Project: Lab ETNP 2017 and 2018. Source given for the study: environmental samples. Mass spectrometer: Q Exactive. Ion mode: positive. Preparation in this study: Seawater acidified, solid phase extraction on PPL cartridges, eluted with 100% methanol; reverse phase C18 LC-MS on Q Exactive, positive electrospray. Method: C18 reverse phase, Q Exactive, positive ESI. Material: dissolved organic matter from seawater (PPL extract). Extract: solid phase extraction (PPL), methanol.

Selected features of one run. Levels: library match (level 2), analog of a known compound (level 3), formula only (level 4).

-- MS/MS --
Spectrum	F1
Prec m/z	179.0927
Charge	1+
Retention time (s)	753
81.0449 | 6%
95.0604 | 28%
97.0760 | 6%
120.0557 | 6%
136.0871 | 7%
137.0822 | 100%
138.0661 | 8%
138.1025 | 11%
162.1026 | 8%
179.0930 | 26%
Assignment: Ion formula C8H11N4O+; adduct and structure open.
Annotated peaks: 179.0930 = C8H11N4O+ (precursor) | 138.0661 = C6H8N3O+ | 137.0822 = C6H9N4+ | 136.0871 = C7H10N3+ | 120.0557 = C6H6N3+ | 97.0760 = C5H9N2+ | 95.0604 = C5H7N2+ | 81.0449 = C4H5N2+

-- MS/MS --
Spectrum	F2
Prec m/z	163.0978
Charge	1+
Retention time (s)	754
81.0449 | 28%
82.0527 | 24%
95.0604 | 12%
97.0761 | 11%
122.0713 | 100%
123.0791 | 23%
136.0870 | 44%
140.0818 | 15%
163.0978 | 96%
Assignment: Ion formula C8H11N4+; adduct and structure open.
Annotated peaks: 163.0978 = C8H11N4+ (precursor) | 136.0870 = C7H10N3+ | 123.0791 = C6H9N3+• | 122.0713 = C6H8N3+ | 97.0761 = C5H9N2+ | 95.0604 = C5H7N2+ | 81.0449 = C4H5N2+

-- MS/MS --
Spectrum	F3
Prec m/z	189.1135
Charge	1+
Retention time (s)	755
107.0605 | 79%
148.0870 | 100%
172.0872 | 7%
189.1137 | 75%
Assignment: Ion formula C10H13N4+; adduct and structure open.
Annotated peaks: 189.1137 = C10H13N4+ (precursor) | 172.0872 = C10H10N3+ | 148.0870 = C8H10N3+ | 107.0605 = C6H7N2+

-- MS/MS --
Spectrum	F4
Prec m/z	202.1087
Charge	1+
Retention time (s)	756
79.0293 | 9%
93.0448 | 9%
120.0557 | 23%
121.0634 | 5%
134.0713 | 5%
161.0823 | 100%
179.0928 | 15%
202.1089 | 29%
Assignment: Ion formula C10H12N5+; adduct and structure open.
Annotated peaks: 202.1089 = C10H12N5+ (precursor) | 161.0823 = C8H9N4+ | 134.0713 = C7H8N3+ | 120.0557 = C6H6N3+ | 93.0448 = C5H5N2+ | 79.0293 = C4H3N2+

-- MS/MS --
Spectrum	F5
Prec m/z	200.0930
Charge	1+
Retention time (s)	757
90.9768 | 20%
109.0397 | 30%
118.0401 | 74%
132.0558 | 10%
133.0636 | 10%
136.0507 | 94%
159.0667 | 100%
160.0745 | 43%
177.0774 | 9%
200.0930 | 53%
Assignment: Ion formula C10H10N5+; adduct and structure open.
Annotated peaks: 200.0930 = C10H10N5+ (precursor) | 160.0745 = C8H8N4+• | 159.0667 = C8H7N4+ | 132.0558 = C7H6N3+ | 118.0401 = C6H4N3+

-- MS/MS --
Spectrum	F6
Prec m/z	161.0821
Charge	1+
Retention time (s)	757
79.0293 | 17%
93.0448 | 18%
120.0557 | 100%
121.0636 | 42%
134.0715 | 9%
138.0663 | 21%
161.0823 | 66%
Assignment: Ion formula C8H9N4+; adduct and structure open.
Annotated peaks: 161.0823 = C8H9N4+ (precursor) | 134.0715 = C7H8N3+ | 121.0636 = C6H7N3+• | 120.0557 = C6H6N3+ | 93.0448 = C5H5N2+ | 79.0293 = C4H3N2+

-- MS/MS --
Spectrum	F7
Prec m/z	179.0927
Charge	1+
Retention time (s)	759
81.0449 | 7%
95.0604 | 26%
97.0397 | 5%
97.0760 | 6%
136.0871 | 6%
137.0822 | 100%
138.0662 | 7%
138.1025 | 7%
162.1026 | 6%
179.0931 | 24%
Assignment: Ion formula C8H11N4O+; adduct and structure open.
Annotated peaks: 179.0931 = C8H11N4O+ (precursor) | 138.0662 = C6H8N3O+ | 137.0822 = C6H9N4+ | 136.0871 = C7H10N3+ | 97.0760 = C5H9N2+ | 97.0397 = C4H5N2O+ | 95.0604 = C5H7N2+ | 81.0449 = C4H5N2+

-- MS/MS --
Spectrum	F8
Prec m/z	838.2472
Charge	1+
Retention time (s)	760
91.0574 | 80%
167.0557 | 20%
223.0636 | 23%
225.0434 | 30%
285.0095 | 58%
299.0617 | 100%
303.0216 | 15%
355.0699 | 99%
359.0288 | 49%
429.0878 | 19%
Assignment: Unknown.

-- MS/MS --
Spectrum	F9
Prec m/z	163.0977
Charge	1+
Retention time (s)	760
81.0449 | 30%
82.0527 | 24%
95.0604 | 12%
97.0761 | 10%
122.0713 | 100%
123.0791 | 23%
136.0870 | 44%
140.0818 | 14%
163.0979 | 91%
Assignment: Ion formula C8H11N4+; adduct and structure open.
Annotated peaks: 163.0979 = C8H11N4+ (precursor) | 136.0870 = C7H10N3+ | 123.0791 = C6H9N3+• | 122.0713 = C6H8N3+ | 97.0761 = C5H9N2+ | 95.0604 = C5H7N2+ | 81.0449 = C4H5N2+

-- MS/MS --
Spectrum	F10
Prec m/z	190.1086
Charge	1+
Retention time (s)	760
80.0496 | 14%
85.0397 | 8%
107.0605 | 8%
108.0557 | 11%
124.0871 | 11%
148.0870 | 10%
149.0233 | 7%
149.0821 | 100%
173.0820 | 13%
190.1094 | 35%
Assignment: Ion formula C9H12N5+; adduct and structure open.
Annotated peaks: 190.1094 = C9H12N5+ (precursor) | 173.0820 = C9H9N4+ | 149.0821 = C7H9N4+ | 148.0870 = C8H10N3+ | 124.0871 = C6H10N3+ | 108.0557 = C5H6N3+ | 107.0605 = C6H7N2+ | 80.0496 = C5H6N+

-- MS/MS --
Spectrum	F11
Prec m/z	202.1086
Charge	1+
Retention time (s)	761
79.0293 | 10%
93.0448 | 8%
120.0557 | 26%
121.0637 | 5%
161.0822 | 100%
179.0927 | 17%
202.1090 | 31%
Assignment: Ion formula C10H12N5+; adduct and structure open.
Annotated peaks: 202.1090 = C10H12N5+ (precursor) | 161.0822 = C8H9N4+ | 120.0557 = C6H6N3+ | 93.0448 = C5H5N2+ | 79.0293 = C4H3N2+

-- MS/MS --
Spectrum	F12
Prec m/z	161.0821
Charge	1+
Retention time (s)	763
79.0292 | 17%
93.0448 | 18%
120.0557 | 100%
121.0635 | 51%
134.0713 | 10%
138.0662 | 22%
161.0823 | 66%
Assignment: Ion formula C8H9N4+; adduct and structure open.
Annotated peaks: 161.0823 = C8H9N4+ (precursor) | 134.0713 = C7H8N3+ | 121.0635 = C6H7N3+• | 120.0557 = C6H6N3+ | 93.0448 = C5H5N2+ | 79.0292 = C4H3N2+

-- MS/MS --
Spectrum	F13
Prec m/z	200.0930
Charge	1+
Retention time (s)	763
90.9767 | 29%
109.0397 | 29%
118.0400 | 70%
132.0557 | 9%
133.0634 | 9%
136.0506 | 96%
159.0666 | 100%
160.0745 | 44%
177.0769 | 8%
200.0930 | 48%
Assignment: Ion formula C10H10N5+; adduct and structure open.
Annotated peaks: 200.0930 = C10H10N5+ (precursor) | 160.0745 = C8H8N4+• | 159.0666 = C8H7N4+ | 132.0557 = C7H6N3+ | 118.0400 = C6H4N3+

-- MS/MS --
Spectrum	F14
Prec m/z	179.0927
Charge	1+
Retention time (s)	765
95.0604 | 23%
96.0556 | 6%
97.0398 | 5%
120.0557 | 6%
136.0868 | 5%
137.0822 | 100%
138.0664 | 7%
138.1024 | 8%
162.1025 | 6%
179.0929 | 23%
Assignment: Ion formula C8H11N4O+; adduct and structure open.
Annotated peaks: 179.0929 = C8H11N4O+ (precursor) | 138.0664 = C6H8N3O+ | 137.0822 = C6H9N4+ | 136.0868 = C7H10N3+ | 120.0557 = C6H6N3+ | 97.0398 = C4H5N2O+ | 96.0556 = C4H6N3+ | 95.0604 = C5H7N2+

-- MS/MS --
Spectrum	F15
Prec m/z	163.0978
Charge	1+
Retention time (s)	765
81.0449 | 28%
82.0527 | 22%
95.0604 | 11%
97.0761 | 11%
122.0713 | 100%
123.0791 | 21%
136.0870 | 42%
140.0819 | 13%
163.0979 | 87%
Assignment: Ion formula C8H11N4+; adduct and structure open.
Annotated peaks: 163.0979 = C8H11N4+ (precursor) | 136.0870 = C7H10N3+ | 123.0791 = C6H9N3+• | 122.0713 = C6H8N3+ | 97.0761 = C5H9N2+ | 95.0604 = C5H7N2+ | 81.0449 = C4H5N2+

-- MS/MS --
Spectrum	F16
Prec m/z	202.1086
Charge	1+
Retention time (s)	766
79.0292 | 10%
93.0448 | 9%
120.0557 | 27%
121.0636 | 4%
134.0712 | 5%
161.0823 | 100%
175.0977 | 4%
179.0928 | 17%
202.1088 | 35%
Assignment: Ion formula C10H12N5+; adduct and structure open.
Annotated peaks: 202.1088 = C10H12N5+ (precursor) | 175.0977 = C9H11N4+ | 161.0823 = C8H9N4+ | 134.0712 = C7H8N3+ | 120.0557 = C6H6N3+ | 93.0448 = C5H5N2+ | 79.0292 = C4H3N2+

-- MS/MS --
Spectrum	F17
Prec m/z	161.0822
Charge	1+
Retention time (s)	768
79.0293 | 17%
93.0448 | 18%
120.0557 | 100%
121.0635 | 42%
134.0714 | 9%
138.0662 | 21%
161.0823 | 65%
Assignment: Ion formula C8H9N4+; adduct and structure open.
Annotated peaks: 161.0823 = C8H9N4+ (precursor) | 134.0714 = C7H8N3+ | 121.0635 = C6H7N3+• | 120.0557 = C6H6N3+ | 93.0448 = C5H5N2+ | 79.0293 = C4H3N2+

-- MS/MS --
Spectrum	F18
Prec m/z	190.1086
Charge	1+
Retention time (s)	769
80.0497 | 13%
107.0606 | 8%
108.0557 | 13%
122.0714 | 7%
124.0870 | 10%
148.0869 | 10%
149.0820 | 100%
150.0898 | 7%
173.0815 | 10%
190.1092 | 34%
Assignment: Ion formula C9H12N5+; adduct and structure open.
Annotated peaks: 190.1092 = C9H12N5+ (precursor) | 173.0815 = C9H9N4+ | 149.0820 = C7H9N4+ | 148.0869 = C8H10N3+ | 124.0870 = C6H10N3+ | 122.0714 = C6H8N3+ | 108.0557 = C5H6N3+ | 107.0606 = C6H7N2+ | 80.0497 = C5H6N+

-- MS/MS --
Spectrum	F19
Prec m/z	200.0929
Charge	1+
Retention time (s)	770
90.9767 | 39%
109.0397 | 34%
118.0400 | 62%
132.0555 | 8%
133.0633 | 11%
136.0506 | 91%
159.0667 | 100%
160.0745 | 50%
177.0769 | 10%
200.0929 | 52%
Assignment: Ion formula C10H10N5+; adduct and structure open.
Annotated peaks: 200.0929 = C10H10N5+ (precursor) | 160.0745 = C8H8N4+• | 159.0667 = C8H7N4+ | 133.0633 = C7H7N3+• | 132.0555 = C7H6N3+ | 118.0400 = C6H4N3+

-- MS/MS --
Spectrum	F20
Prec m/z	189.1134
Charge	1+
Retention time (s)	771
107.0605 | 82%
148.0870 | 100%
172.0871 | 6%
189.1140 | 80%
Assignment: Ion formula C10H13N4+; adduct and structure open.
Annotated peaks: 189.1140 = C10H13N4+ (precursor) | 172.0871 = C10H10N3+ | 148.0870 = C8H10N3+ | 107.0605 = C6H7N2+

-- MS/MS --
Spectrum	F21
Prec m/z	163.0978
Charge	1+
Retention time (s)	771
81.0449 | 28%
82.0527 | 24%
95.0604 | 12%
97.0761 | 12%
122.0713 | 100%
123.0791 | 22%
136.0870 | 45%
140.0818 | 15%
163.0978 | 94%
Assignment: Ion formula C8H11N4+; adduct and structure open.
Annotated peaks: 163.0978 = C8H11N4+ (precursor) | 136.0870 = C7H10N3+ | 123.0791 = C6H9N3+• | 122.0713 = C6H8N3+ | 97.0761 = C5H9N2+ | 95.0604 = C5H7N2+ | 81.0449 = C4H5N2+

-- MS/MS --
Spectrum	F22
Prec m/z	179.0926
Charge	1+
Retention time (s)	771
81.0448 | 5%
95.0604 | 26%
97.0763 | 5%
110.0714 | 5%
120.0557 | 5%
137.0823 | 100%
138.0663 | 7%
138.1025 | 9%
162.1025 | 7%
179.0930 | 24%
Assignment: Ion formula C8H11N4O+; adduct and structure open.
Annotated peaks: 179.0930 = C8H11N4O+ (precursor) | 138.0663 = C6H8N3O+ | 137.0823 = C6H9N4+ | 120.0557 = C6H6N3+ | 110.0714 = C5H8N3+ | 97.0763 = C5H9N2+ | 95.0604 = C5H7N2+ | 81.0448 = C4H5N2+

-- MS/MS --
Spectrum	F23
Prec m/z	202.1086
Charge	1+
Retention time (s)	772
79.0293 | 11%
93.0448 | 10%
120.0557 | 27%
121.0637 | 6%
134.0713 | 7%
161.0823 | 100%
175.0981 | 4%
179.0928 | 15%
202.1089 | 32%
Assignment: Ion formula C10H12N5+; adduct and structure open.
Annotated peaks: 202.1089 = C10H12N5+ (precursor) | 175.0981 = C9H11N4+ | 161.0823 = C8H9N4+ | 134.0713 = C7H8N3+ | 120.0557 = C6H6N3+ | 93.0448 = C5H5N2+ | 79.0293 = C4H3N2+

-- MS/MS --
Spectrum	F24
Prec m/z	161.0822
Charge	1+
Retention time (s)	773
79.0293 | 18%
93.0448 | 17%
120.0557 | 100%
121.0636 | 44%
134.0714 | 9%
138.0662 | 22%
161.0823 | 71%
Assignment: Ion formula C8H9N4+; adduct and structure open.
Annotated peaks: 161.0823 = C8H9N4+ (precursor) | 134.0714 = C7H8N3+ | 121.0636 = C6H7N3+• | 120.0557 = C6H6N3+ | 93.0448 = C5H5N2+ | 79.0293 = C4H3N2+

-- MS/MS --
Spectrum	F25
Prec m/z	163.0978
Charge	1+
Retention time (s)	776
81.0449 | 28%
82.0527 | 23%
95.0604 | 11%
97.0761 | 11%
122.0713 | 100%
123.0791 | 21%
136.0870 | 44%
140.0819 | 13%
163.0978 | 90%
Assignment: Ion formula C8H11N4+; adduct and structure open.
Annotated peaks: 163.0978 = C8H11N4+ (precursor) | 136.0870 = C7H10N3+ | 123.0791 = C6H9N3+• | 122.0713 = C6H8N3+ | 97.0761 = C5H9N2+ | 95.0604 = C5H7N2+ | 81.0449 = C4H5N2+

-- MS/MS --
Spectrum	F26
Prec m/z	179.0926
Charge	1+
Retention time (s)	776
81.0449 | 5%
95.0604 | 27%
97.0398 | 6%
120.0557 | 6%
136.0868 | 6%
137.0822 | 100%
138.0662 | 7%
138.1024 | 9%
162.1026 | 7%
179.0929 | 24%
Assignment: Ion formula C8H11N4O+; adduct and structure open.
Annotated peaks: 179.0929 = C8H11N4O+ (precursor) | 138.0662 = C6H8N3O+ | 137.0822 = C6H9N4+ | 136.0868 = C7H10N3+ | 120.0557 = C6H6N3+ | 97.0398 = C4H5N2O+ | 95.0604 = C5H7N2+ | 81.0449 = C4H5N2+

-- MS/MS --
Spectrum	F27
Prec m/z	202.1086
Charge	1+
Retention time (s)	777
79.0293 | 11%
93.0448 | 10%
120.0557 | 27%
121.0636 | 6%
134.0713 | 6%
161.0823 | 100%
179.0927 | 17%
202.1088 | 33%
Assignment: Ion formula C10H12N5+; adduct and structure open.
Annotated peaks: 202.1088 = C10H12N5+ (precursor) | 161.0823 = C8H9N4+ | 134.0713 = C7H8N3+ | 120.0557 = C6H6N3+ | 93.0448 = C5H5N2+ | 79.0293 = C4H3N2+

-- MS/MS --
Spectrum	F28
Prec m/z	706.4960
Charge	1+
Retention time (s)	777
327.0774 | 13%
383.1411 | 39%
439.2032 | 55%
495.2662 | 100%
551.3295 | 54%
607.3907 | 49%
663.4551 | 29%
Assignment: Not annotated.

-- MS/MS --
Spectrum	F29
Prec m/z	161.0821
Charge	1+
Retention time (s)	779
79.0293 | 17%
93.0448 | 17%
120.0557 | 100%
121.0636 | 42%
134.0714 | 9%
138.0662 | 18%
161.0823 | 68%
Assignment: Ion formula C8H9N4+; adduct and structure open.
Annotated peaks: 161.0823 = C8H9N4+ (precursor) | 134.0714 = C7H8N3+ | 121.0636 = C6H7N3+• | 120.0557 = C6H6N3+ | 93.0448 = C5H5N2+ | 79.0293 = C4H3N2+

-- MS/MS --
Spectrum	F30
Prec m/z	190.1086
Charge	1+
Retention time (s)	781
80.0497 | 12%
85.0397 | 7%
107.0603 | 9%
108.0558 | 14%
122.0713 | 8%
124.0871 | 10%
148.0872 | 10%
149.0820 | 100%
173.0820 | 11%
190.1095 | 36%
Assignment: Ion formula C9H12N5+; adduct and structure open.
Annotated peaks: 190.1095 = C9H12N5+ (precursor) | 173.0820 = C9H9N4+ | 149.0820 = C7H9N4+ | 148.0872 = C8H10N3+ | 124.0871 = C6H10N3+ | 122.0713 = C6H8N3+ | 108.0558 = C5H6N3+ | 107.0603 = C6H7N2+ | 80.0497 = C5H6N+

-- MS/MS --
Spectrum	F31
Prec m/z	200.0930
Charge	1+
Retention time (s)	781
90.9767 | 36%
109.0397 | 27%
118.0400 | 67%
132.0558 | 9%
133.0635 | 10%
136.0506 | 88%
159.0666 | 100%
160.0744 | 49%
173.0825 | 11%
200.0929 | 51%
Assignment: Ion formula C10H10N5+; adduct and structure open.
Annotated peaks: 200.0929 = C10H10N5+ (precursor) | 173.0825 = C9H9N4+ | 160.0744 = C8H8N4+• | 159.0666 = C8H7N4+ | 132.0558 = C7H6N3+ | 118.0400 = C6H4N3+

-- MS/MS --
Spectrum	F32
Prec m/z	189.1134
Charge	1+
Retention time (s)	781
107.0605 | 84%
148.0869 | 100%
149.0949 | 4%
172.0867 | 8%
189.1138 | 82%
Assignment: Ion formula C10H13N4+; adduct and structure open.
Annotated peaks: 189.1138 = C10H13N4+ (precursor) | 172.0867 = C10H10N3+ | 148.0869 = C8H10N3+ | 107.0605 = C6H7N2+

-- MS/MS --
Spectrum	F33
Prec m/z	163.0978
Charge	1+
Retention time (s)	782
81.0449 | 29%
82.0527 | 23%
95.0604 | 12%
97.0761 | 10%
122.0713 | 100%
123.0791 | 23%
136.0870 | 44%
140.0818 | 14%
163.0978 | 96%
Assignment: Ion formula C8H11N4+; adduct and structure open.
Annotated peaks: 163.0978 = C8H11N4+ (precursor) | 136.0870 = C7H10N3+ | 123.0791 = C6H9N3+• | 122.0713 = C6H8N3+ | 97.0761 = C5H9N2+ | 95.0604 = C5H7N2+ | 81.0449 = C4H5N2+

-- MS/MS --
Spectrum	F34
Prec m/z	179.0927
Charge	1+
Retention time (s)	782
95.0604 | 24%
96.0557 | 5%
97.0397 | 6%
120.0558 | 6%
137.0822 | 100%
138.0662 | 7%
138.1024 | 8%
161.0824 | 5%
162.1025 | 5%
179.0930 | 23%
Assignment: Ion formula C8H11N4O+; adduct and structure open.
Annotated peaks: 179.0930 = C8H11N4O+ (precursor) | 161.0824 = C8H9N4+ | 138.0662 = C6H8N3O+ | 137.0822 = C6H9N4+ | 120.0558 = C6H6N3+ | 97.0397 = C4H5N2O+ | 96.0557 = C4H6N3+ | 95.0604 = C5H7N2+

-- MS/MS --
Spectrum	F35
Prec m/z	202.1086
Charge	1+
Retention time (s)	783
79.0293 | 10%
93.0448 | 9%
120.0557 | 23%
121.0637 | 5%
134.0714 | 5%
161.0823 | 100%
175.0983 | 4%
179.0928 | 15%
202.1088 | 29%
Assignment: Ion formula C10H12N5+; adduct and structure open.
Annotated peaks: 202.1088 = C10H12N5+ (precursor) | 175.0983 = C9H11N4+ | 161.0823 = C8H9N4+ | 134.0714 = C7H8N3+ | 120.0557 = C6H6N3+ | 93.0448 = C5H5N2+ | 79.0293 = C4H3N2+

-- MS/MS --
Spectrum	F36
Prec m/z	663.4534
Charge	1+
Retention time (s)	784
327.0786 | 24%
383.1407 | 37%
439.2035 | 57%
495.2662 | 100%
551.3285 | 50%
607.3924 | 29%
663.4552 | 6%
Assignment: Putatively Tris(2,4-di-tert-butylphenyl)phosphate (C42H63O4P, [M+H]+): CC(C)(C)c1ccc(OP(=O)(Oc2ccc(C(C)(C)C)cc2C(C)(C)C)Oc2ccc(C(C)(C)C)cc2C(C)(C)C)c(C(C)(C)C)c1 Stereochemistry is not determined. Belongs to Organic acids and derivatives / Organic phosphoric acids and derivatives.
Annotated peaks: 663.4552 = C42H64O4P+ (precursor) | 607.3924 = C38H56O4P+ | 551.3285 = C34H48O4P+ | 495.2662 = C30H40O4P+ | 439.2035 = C26H32O4P+ | 383.1407 = C22H24O4P+
